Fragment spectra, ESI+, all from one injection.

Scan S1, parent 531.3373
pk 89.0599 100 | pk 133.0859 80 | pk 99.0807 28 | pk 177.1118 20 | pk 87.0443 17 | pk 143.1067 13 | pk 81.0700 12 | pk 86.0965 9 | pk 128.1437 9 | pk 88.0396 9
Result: Ion formula C24H51O12+; adduct and structure open. Class: Organooxygen compounds. Retention 241 s.
Peak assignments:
81.0700 = C6H9+
87.0443 = C4H7O2+
89.0599 = C4H9O2+
99.0807 = C6H11O+
133.0859 = C6H13O3+
143.1067 = C8H15O2+
177.1118 = C8H17O4+

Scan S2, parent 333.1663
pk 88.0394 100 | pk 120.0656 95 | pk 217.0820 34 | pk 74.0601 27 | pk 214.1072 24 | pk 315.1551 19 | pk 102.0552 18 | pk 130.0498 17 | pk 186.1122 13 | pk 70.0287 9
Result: C14H25N2O7+; most likely C14H24N2O7 as [M+H]+. No structure assigned. Class: Carboxylic acids and derivatives. Retention 221 s.
Possible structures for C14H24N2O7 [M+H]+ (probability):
CCCCCC(=O)NC(CC(=O)O)C(=O)NC(C(=O)O)C(C)O (in silico), p=0.19
not listed, p=0.81
Peak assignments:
70.0287 = C3H4NO+
74.0601 = C3H8NO+
88.0394 = C3H6NO2+
102.0552 = C4H8NO2+
120.0656 = C4H10NO3+
130.0498 = C5H8NO3+
186.1122 = C9H16NO3+ loss of C5H9NO4
214.1072 = C10H16NO4+ loss of C4H9NO3
217.0820 = C8H13N2O5+ loss of C6H12O2
315.1551 = C14H23N2O6+ loss of H2O

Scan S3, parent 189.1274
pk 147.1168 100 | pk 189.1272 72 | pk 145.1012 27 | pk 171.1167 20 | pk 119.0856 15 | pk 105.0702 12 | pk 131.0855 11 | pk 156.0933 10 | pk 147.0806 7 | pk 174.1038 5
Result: Ion formula C13H17O+; adduct and structure open. Retention 253 s.
Peak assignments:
105.0702 = C8H9+ loss of C5H8O
119.0856 = C9H11+ loss of C4H6O
131.0855 = C10H11+ loss of C3H6O
145.1012 = C11H13+ loss of C2H4O
147.0806 = C10H11O+ loss of C3H6
147.1168 = C11H15+ loss of C2H2O
171.1167 = C13H15+ loss of H2O
189.1272 = precursor

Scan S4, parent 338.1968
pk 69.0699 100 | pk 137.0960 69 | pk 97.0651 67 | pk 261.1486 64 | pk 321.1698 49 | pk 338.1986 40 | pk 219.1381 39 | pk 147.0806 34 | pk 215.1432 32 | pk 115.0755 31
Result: C18H28NO5+; most likely C18H24O5 as [M+NH4]+. No structure assigned. Retention 314 s.
Peak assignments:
69.0699 = C5H9+
97.0651 = C6H9O+
115.0755 = C6H11O2+
137.0960 = C9H13O+
147.0806 = C10H11O+ loss of C8H17NO4
215.1432 = C15H19O+ loss of C3H9NO4
219.1381 = C14H19O2+ loss of C4H9NO3
261.1486 = C16H21O3+ loss of C2H7NO2
321.1698 = C18H25O5+ loss of NH3
338.1986 = precursor

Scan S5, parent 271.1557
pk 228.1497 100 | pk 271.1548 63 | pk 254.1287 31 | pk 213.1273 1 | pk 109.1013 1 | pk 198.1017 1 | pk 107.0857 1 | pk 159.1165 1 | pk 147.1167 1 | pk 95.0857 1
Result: Ion formula C15H19N4O+; adduct and structure open. Possibly formed in the source. Retention 330 s.
Peak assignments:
228.1497 = C14H18N3+ loss of HNCO
254.1287 = C15H16N3O+ loss of NH3
271.1548 = precursor

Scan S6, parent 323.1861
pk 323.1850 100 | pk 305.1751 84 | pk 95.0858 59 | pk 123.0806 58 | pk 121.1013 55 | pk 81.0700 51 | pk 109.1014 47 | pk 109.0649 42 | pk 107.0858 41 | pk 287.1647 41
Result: Best ion formula, uncertain: C18H27O5+. Retention 305 s.
Peak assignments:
81.0700 = C6H9+
95.0858 = C7H11+
107.0858 = C8H11+
109.0649 = C7H9O+
109.1014 = C8H13+
121.1013 = C9H13+
123.0806 = C8H11O+
287.1647 = C18H23O3+ loss of 2 H2O
305.1751 = C18H25O4+ loss of H2O
323.1850 = precursor

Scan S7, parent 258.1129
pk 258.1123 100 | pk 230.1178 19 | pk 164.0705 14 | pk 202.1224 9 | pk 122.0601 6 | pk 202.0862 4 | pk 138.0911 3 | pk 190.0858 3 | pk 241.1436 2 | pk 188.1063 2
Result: Ion formula C15H16NO3+; adduct and structure open. Retention 318 s.
Peak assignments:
122.0601 = C7H8NO+ loss of C8H8O2
138.0911 = C8H12NO+ loss of C7H4O2
164.0705 = C9H10NO2+ loss of C6H6O
188.1063 = C12H14NO+ loss of C3H2O2
190.0858 = C11H12NO2+ loss of C4H4O
202.0862 = C12H12NO2+ loss of C3H4O
202.1224 = C13H16NO+ loss of C2O2
230.1178 = C14H16NO2+ loss of CO
258.1123 = precursor

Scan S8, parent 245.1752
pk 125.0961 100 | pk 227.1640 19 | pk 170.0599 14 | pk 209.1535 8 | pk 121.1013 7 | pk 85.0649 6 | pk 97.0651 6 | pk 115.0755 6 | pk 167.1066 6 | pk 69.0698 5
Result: C13H25O4+; most likely C13H24O4 as [M+H]+. No structure assigned. Retention 243 s.
Peak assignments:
69.0698 = C5H9+ loss of C8H16O4
85.0649 = C5H9O+ loss of C8H16O3
97.0651 = C6H9O+ loss of C7H16O3
115.0755 = C6H11O2+ loss of C7H14O2
121.1013 = C9H13+ loss of C4H12O4
125.0961 = C8H13O+ loss of C5H12O3
167.1066 = C10H15O2+ loss of C3H10O2
209.1535 = C13H21O2+ loss of 2 H2O
227.1640 = C13H23O3+ loss of H2O

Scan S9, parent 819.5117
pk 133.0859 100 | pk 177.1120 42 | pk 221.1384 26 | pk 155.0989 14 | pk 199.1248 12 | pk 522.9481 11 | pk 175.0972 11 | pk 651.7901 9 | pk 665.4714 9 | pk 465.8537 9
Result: Unknown. Retention 270 s.

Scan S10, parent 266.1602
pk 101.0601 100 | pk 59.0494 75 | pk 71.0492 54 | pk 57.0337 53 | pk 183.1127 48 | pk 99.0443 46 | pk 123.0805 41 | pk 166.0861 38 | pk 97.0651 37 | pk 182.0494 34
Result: Ion formula C11H24NO6+; adduct and structure open. Retention 239 s.
Peak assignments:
57.0337 = C3H5O+
59.0494 = C3H7O+
71.0492 = C4H7O+ loss of C7H17NO5
97.0651 = C6H9O+ loss of C5H15NO5
99.0443 = C5H7O2+ loss of C6H17NO4
101.0601 = C5H9O2+ loss of C6H15NO4
123.0805 = C8H11O+ loss of C3H13NO5
166.0861 = C9H12NO2+ loss of C2H12O4

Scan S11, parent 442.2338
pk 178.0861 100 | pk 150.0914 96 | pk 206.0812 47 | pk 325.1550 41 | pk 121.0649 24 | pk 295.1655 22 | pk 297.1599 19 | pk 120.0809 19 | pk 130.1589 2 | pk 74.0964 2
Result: C24H32N3O5+; most likely C24H31N3O5 as [M+H]+. No structure assigned. Class: Carboxylic acids and derivatives. Retention 222 s.
Peak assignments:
120.0809 = C8H10N+
121.0649 = C8H9O+
150.0914 = C9H12NO+
178.0861 = C10H12NO2+
206.0812 = C11H12NO3+
295.1655 = C15H23N2O4+ loss of C9H9NO
297.1599 = C18H21N2O2+ loss of C6H11NO3
325.1550 = C19H21N2O3+ loss of C5H11NO2

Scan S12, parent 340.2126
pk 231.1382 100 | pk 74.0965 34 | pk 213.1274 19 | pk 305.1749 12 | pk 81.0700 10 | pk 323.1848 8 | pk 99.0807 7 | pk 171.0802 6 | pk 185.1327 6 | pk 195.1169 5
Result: Ion formula C18H30NO5+; adduct and structure open. Retention 313 s.
Peak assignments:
81.0700 = C6H9+
99.0807 = C6H11O+
171.0802 = C12H11O+ loss of C6H19NO4
185.1327 = C14H17+ loss of C4H13NO5
195.1169 = C15H15+ loss of C3H15NO5
213.1274 = C15H17O+ loss of C3H13NO4
231.1382 = C15H19O2+ loss of C3H11NO3
305.1749 = C18H25O4+ loss of H2O + NH3
323.1848 = C18H27O5+ loss of NH3

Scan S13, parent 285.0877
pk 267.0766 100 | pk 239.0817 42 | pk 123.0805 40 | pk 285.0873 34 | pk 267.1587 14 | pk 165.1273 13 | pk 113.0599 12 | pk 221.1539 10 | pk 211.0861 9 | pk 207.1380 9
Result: C15H13N2O4+; most likely C15H12N2O4 as [M+H]+. No structure assigned. Retention 276 s.
Peak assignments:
211.0861 = C13H11N2O+ loss of C2H2O3
239.0817 = C14H11N2O2+ loss of CH2O2
267.0766 = C15H11N2O3+ loss of H2O
285.0873 = precursor

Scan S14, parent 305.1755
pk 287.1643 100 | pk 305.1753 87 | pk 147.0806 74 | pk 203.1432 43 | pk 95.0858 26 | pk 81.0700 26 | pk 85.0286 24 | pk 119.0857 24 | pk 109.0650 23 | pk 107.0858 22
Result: Ion formula C18H25O4+; adduct and structure open. Retention 287 s.
Peak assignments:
81.0700 = C6H9+
85.0286 = C4H5O2+
95.0858 = C7H11+
107.0858 = C8H11+ loss of C10H14O4
109.0650 = C7H9O+ loss of C11H16O3
119.0857 = C9H11+ loss of C9H14O4
147.0806 = C10H11O+ loss of C8H14O3
203.1432 = C14H19O+ loss of C4H6O3
287.1643 = C18H23O3+ loss of H2O
305.1753 = precursor

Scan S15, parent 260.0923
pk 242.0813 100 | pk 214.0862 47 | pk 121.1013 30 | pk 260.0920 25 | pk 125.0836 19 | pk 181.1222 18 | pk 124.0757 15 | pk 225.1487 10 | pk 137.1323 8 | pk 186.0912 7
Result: C14H14NO4+; most likely C14H13NO4 as [M+H]+. No structure assigned. Retention 276 s.
Peak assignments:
124.0757 = C7H10NO+ loss of C7H4O3
186.0912 = C12H12NO+ loss of C2H2O3
214.0862 = C13H12NO2+ loss of CH2O2
242.0813 = C14H12NO3+ loss of H2O
260.0920 = precursor

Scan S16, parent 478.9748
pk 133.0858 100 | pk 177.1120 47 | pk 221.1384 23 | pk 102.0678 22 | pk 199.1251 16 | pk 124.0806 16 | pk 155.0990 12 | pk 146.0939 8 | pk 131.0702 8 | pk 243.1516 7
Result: No confident match or formula. Retention 262 s.

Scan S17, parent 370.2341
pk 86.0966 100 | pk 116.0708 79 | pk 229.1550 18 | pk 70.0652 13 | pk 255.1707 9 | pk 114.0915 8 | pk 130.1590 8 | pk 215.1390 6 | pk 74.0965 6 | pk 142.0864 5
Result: C18H32N3O5+; most likely C18H31N3O5 as [M+H]+. No structure assigned. Class: Carboxylic acids and derivatives. Retention 245 s.
Peak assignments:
70.0652 = C4H8N+
74.0965 = C4H12N+
86.0966 = C5H12N+
114.0915 = C6H12NO+
116.0708 = C5H10NO2+
130.1590 = C8H20N+
142.0864 = C7H12NO2+
215.1390 = C10H19N2O3+ loss of C8H13NO2
229.1550 = C11H21N2O3+ loss of C7H11NO2
255.1707 = C13H23N2O3+ loss of C5H9NO2

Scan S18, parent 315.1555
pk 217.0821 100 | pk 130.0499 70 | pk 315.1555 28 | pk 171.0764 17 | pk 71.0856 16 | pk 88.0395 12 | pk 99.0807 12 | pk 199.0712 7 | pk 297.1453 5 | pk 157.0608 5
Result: Ion formula C14H23N2O6+; adduct and structure open. Class: Carboxylic acids and derivatives. Retention 221 s.
Peak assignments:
71.0856 = C5H11+
88.0395 = C3H6NO2+
99.0807 = C6H11O+
130.0499 = C5H8NO3+ loss of C9H15NO3
157.0608 = C6H9N2O3+ loss of C8H14O3
171.0764 = C7H11N2O3+ loss of C7H12O3
199.0712 = C8H11N2O4+ loss of C6H12O2
217.0821 = C8H13N2O5+ loss of C6H10O
297.1453 = C14H21N2O5+ loss of H2O
315.1555 = precursor

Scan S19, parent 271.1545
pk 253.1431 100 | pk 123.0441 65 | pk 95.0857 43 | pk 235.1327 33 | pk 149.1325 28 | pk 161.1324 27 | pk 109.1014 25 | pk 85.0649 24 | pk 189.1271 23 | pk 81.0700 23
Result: Ion formula C14H23O5+; adduct and structure open. Retention 296 s.
Peak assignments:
81.0700 = C6H9+ loss of C8H14O5
85.0649 = C5H9O+ loss of C9H14O4
95.0857 = C7H11+ loss of C7H12O5
109.1014 = C8H13+ loss of C6H10O5
123.0441 = C7H7O2+ loss of C7H16O3
149.1325 = C11H17+ loss of C3H6O5
161.1324 = C12H17+ loss of C2H6O5
189.1271 = C13H17O+ loss of CH6O4
235.1327 = C14H19O3+ loss of 2 H2O
253.1431 = C14H21O4+ loss of H2O

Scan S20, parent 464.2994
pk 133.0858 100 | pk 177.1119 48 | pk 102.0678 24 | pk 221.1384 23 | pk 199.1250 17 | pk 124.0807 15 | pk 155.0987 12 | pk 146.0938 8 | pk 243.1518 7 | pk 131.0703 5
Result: Not annotated. Retention 260 s.

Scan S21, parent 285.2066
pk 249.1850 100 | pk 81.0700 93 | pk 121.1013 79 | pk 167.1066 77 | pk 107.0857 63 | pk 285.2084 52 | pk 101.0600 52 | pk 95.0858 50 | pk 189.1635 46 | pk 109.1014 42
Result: No annotation. Retention 339 s.

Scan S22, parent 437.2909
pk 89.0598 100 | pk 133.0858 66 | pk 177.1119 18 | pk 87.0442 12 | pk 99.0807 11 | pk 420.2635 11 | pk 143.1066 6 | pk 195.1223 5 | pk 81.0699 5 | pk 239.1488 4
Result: The ion is best explained as C25H41O6+. Retention 261 s.
Peak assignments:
81.0699 = C6H9+
87.0442 = C4H7O2+
99.0807 = C6H11O+
143.1066 = C8H15O2+
195.1223 = C8H19O5+
239.1488 = C10H23O6+ loss of C15H18

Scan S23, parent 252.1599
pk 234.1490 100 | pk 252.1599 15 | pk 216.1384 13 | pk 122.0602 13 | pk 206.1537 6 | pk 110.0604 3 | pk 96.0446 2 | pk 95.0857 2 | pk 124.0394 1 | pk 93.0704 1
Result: C14H22NO3+; most likely C14H21NO3 as [M+H]+. No structure assigned. Retention 311 s.
Peak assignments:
122.0602 = C7H8NO+ loss of C7H14O2
206.1537 = C13H20NO+ loss of CH2O2
216.1384 = C14H18NO+ loss of 2 H2O
234.1490 = C14H20NO2+ loss of H2O
252.1599 = precursor

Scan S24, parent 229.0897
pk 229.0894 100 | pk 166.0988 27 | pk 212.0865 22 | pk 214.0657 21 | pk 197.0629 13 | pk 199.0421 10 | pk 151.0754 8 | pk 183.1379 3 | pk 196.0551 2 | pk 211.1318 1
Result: C11H17O3S+; most likely C11H16O3S as [M+H]+. No structure assigned. Class: Benzene and substituted derivatives. Retention 321 s.
Peak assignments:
151.0754 = C9H11O2+ loss of C2H6OS
166.0988 = C10H14O2+•
197.0629 = C10H13O2S+ loss of CH4O
199.0421 = C9H11O3S+ loss of C2H6
212.0865 = C11H16O2S+•
214.0657 = C10H14O3S+•
229.0894 = precursor

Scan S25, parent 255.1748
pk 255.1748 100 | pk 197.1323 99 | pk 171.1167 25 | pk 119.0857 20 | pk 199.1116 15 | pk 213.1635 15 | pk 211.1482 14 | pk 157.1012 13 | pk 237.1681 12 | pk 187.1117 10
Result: Ion formula C18H23O+; adduct and structure open. Retention 323 s.
Peak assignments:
119.0857 = C9H11+ loss of C9H12O
157.1012 = C12H13+ loss of C6H10O
171.1167 = C13H15+ loss of C5H8O
187.1117 = C13H15O+ loss of C5H8
197.1323 = C15H17+ loss of C3H6O
199.1116 = C14H15O+ loss of C4H8
211.1482 = C16H19+ loss of C2H4O
213.1635 = C16H21+ loss of C2H2O
255.1748 = precursor

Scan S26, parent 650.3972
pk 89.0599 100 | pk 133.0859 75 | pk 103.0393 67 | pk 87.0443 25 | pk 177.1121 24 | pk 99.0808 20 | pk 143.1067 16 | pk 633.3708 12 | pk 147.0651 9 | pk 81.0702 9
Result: C28H60NO15+; most likely C28H56O15 as [M+NH4]+. No structure assigned. Retention 251 s.
Peak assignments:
81.0702 = C6H9+
87.0443 = C4H7O2+
89.0599 = C4H9O2+
99.0808 = C6H11O+
103.0393 = C4H7O3+
133.0859 = C6H13O3+
143.1067 = C8H15O2+
147.0651 = C6H11O4+
177.1121 = C8H17O4+
633.3708 = C28H57O15+ loss of NH3

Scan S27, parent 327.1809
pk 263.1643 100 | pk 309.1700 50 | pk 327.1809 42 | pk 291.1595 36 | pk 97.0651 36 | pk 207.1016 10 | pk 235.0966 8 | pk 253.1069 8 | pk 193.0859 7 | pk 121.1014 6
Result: Ion formula C17H27O6+; adduct and structure open. Retention 322 s.
Peak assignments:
97.0651 = C6H9O+
121.1014 = C9H13+
193.0859 = C11H13O3+ loss of C6H14O3
207.1016 = C12H15O3+ loss of C5H12O3
253.1069 = C13H17O5+ loss of C4H10O
263.1643 = C16H23O3+ loss of CH2O2 + H2O
291.1595 = C17H23O4+ loss of 2 H2O
309.1700 = C17H25O5+ loss of H2O
327.1809 = precursor

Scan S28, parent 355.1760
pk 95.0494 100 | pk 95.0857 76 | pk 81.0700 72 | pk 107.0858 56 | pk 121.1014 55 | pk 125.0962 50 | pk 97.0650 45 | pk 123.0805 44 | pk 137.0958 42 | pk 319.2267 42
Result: Ion formula C18H27O7+; adduct and structure open. This ion alone may not settle the call. Retention 276 s.
Peak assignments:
81.0700 = C6H9+
95.0494 = C6H7O+
95.0857 = C7H11+
97.0650 = C6H9O+
107.0858 = C8H11+
121.1014 = C9H13+
123.0805 = C8H11O+
125.0962 = C8H13O+
137.0958 = C9H13O+

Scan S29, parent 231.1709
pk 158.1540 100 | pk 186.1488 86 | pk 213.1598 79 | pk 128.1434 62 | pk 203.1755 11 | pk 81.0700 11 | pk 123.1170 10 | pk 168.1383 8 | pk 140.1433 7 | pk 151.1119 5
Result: C11H23N2O3+; most likely C11H22N2O3 as [M+H]+. No structure assigned. Class: Carboxylic acids and derivatives. Retention 280 s.
Peak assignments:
81.0700 = C6H9+ loss of C5H14N2O3
123.1170 = C9H15+ loss of C2H8N2O3
128.1434 = C8H18N+ loss of C3H5NO3
140.1433 = C9H18N+ loss of C2H5NO3
151.1119 = C10H15O+ loss of CH8N2O2
158.1540 = C9H20NO+ loss of C2H3NO2
168.1383 = C10H18NO+ loss of CH5NO2
186.1488 = C10H20NO2+ loss of CH3NO
203.1755 = C10H23N2O2+ loss of CO
213.1598 = C11H21N2O2+ loss of H2O

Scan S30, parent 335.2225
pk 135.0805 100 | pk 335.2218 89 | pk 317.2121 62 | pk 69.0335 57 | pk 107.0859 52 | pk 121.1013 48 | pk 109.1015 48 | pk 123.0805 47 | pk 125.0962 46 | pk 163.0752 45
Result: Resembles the [M+H-H2O]+ spectrum of FA 18:3;O2 (m/z 293.2111); the precursor differs by +C2H2O. That gives C20H31O4+. Treat the relationship as a lead only. Retention 300 s.
Peak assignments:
69.0335 = C4H5O+
107.0859 = C8H11+
109.1015 = C8H13+
121.1013 = C9H13+
123.0805 = C8H11O+
125.0962 = C8H13O+
135.0805 = C9H11O+
163.0752 = C10H11O2+ loss of C10H20O2
317.2121 = C20H29O3+ loss of H2O
335.2218 = precursor

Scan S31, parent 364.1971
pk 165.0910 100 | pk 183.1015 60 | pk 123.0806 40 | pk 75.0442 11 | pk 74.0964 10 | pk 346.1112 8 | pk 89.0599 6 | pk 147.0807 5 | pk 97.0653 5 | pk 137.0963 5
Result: C16H30NO8+; most likely C16H26O8 as [M+NH4]+. No structure assigned. Retention 215 s.
Peak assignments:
75.0442 = C3H7O2+
89.0599 = C4H9O2+
97.0653 = C6H9O+
123.0806 = C8H11O+
137.0963 = C9H13O+
147.0807 = C10H11O+
165.0910 = C10H13O2+ loss of C6H17NO6
183.1015 = C10H15O3+ loss of C6H15NO5

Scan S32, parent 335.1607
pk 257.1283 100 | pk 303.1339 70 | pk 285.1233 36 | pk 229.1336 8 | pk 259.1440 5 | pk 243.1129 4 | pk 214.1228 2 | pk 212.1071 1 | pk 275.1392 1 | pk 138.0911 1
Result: C17H23N2O5+; most likely C17H22N2O5 as [M+H]+. No structure assigned. Retention 263 s.
Peak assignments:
229.1336 = C14H17N2O+ loss of C3H6O4
257.1283 = C15H17N2O2+ loss of C2H6O3
259.1440 = C15H19N2O2+ loss of C2H4O3
285.1233 = C16H17N2O3+ loss of CH6O2
303.1339 = C16H19N2O4+ loss of CH4O

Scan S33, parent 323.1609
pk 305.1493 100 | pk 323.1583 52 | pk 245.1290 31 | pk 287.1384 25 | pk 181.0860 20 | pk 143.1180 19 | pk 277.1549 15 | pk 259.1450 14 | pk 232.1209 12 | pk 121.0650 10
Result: C16H23N2O5+; most likely C16H22N2O5 as [M+H]+. No structure assigned. Retention 224 s.
Peak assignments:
121.0650 = C8H9O+
143.1180 = C7H15N2O+ loss of C9H8O4
181.0860 = C10H13O3+ loss of C6H10N2O2
232.1209 = C13H16N2O2+•
245.1290 = C14H17N2O2+ loss of C2H6O3
259.1450 = C15H19N2O2+ loss of CH2O2 + H2O
277.1549 = C15H21N2O3+ loss of CH2O2
287.1384 = C16H19N2O3+ loss of 2 H2O
305.1493 = C16H21N2O4+ loss of H2O
323.1583 = precursor

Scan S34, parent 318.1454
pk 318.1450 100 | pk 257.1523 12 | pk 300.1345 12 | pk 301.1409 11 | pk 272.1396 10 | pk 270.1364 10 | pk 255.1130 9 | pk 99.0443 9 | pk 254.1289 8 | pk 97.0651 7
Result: C16H20N3O4+; most likely C16H19N3O4 as [M+H]+. No structure assigned. Retention 314 s.
Peak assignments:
97.0651 = C6H9O+
99.0443 = C5H7O2+
254.1289 = C15H16N3O+ loss of CH2O2 + H2O
255.1130 = C15H15N2O2+ loss of CH5NO2
257.1523 = C15H19N3O+•
272.1396 = C15H18N3O2+ loss of CH2O2
300.1345 = C16H18N3O3+ loss of H2O
301.1409 = C16H19N3O3+•
318.1450 = precursor

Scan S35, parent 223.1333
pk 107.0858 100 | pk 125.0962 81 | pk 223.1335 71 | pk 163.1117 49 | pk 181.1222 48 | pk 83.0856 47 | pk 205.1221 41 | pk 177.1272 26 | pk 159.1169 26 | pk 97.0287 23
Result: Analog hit: 2-(6-hydroxy-6-methyloctyl)-2H-furan-5-one | CCC(C)(O)CCCCCC1C=CC(=O)O1 | [M+H-H2O]+ | delta +13.9793 | +O -H2. That gives C13H19O3+. Treat the relationship as a lead only. Retention 268 s.
Peak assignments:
83.0856 = C6H11+ loss of C7H8O3
97.0287 = C5H5O2+ loss of C8H14O
107.0858 = C8H11+ loss of C5H8O3
125.0962 = C8H13O+ loss of C5H6O2
163.1117 = C11H15O+ loss of C2H4O2
177.1272 = C12H17O+ loss of CH2O2
205.1221 = C13H17O2+ loss of H2O
223.1335 = precursor

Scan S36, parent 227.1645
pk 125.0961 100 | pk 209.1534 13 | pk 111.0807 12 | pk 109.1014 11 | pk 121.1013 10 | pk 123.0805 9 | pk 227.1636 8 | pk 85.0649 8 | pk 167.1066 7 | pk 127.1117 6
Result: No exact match. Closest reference: 10-Hydroxydecanoic acid, O=C(O)CCCCCCCCCO ([M+H-H2O]+ 171.1380), shifted by +56.0262 (+C3H4O). That gives C13H23O3+. The formula is firmer than the structure. Retention 242 s.
Peak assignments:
85.0649 = C5H9O+ loss of C8H14O2
109.1014 = C8H13+ loss of C5H10O3
111.0807 = C7H11O+ loss of C6H12O2
123.0805 = C8H11O+ loss of C5H12O2
125.0961 = C8H13O+ loss of C5H10O2
127.1117 = C8H15O+ loss of C5H8O2
167.1066 = C10H15O2+ loss of C3H8O
209.1534 = C13H21O2+ loss of H2O
227.1636 = precursor

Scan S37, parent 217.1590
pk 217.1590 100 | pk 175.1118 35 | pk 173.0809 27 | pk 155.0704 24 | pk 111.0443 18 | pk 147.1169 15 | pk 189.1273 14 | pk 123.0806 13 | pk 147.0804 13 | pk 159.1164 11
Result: Ion formula C15H21O+; adduct and structure open. Retention 333 s.
Peak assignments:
123.0806 = C8H11O+ loss of C7H10
147.0804 = C10H11O+ loss of C5H10
147.1169 = C11H15+ loss of C4H6O
159.1164 = C12H15+ loss of C3H6O
175.1118 = C12H15O+ loss of C3H6
189.1273 = C13H17O+ loss of C2H4
217.1590 = precursor

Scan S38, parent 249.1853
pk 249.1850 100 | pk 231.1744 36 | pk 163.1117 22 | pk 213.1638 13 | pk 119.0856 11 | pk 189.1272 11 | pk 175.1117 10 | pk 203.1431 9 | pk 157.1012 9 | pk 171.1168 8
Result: Ion formula C16H25O2+; adduct and structure open. Retention 336 s.
Peak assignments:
119.0856 = C9H11+ loss of C7H14O2
163.1117 = C11H15O+ loss of C5H10O
171.1168 = C13H15+ loss of C3H10O2
175.1117 = C12H15O+ loss of C4H10O
189.1272 = C13H17O+ loss of C3H8O
203.1431 = C14H19O+ loss of C2H6O
213.1638 = C16H21+ loss of 2 H2O
231.1744 = C16H23O+ loss of H2O
249.1850 = precursor

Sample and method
Organism listed for the study: Cyanobacteria
MS platform: Q Exactive
Study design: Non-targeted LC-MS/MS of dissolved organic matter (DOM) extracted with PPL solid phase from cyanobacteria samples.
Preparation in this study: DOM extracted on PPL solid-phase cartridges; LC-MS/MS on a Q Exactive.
Extract: PPL solid phase extraction
Material: dissolved organic matter PPL extract
Study: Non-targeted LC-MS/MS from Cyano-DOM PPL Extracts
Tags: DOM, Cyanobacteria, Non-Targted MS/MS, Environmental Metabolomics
